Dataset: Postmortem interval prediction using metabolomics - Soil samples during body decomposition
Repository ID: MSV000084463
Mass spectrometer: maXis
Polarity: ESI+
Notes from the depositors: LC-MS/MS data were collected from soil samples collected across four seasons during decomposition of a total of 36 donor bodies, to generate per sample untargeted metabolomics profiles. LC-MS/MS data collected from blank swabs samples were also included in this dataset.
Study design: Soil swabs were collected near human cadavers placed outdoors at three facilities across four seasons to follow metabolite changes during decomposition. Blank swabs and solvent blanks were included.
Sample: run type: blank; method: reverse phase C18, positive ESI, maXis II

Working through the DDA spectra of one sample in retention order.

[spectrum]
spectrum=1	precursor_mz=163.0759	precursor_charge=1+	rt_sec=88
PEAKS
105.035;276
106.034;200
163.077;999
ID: Ion formula C10H11O2+; adduct and structure open.
Candidates, with the chance of each: Benzoylacetone, CC(=O)CC(=O)c1ccccc1 as [M+H]+ (0.16); Allyl benzoate, C=CCOC(=O)c1ccccc1 as [M+H]+ (0.16); 3-hydroxypropyl benzoate, O=C(OCCCO)c1ccccc1 as [M+H-H2O]+ (0.04); something else (0.64)
Peaks: 163.077 C10H11O2+ precursor; 105.035 C7H5O+ loss of C3H6O

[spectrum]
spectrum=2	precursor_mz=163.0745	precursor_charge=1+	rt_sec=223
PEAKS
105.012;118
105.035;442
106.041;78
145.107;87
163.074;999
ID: Ion formula C10H11O2+; adduct and structure open. Possibly formed in the source.
Peaks: 163.074 C10H11O2+ precursor; 105.035 C7H5O+ loss of C3H6O

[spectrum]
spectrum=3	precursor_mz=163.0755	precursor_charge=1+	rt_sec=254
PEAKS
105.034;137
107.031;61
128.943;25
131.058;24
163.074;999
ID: Ion formula C10H11O2+; adduct and structure open. Possibly formed in the source.
Peaks: 163.074 C10H11O2+ precursor; 105.034 C7H5O+ loss of C3H6O

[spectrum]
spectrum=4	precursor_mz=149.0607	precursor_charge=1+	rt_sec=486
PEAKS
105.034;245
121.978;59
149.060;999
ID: Ion formula C9H9O2+; adduct and structure open. Possibly formed in the source.
Peaks: 149.060 C9H9O2+ precursor; 105.034 C7H5O+ loss of C2H4O
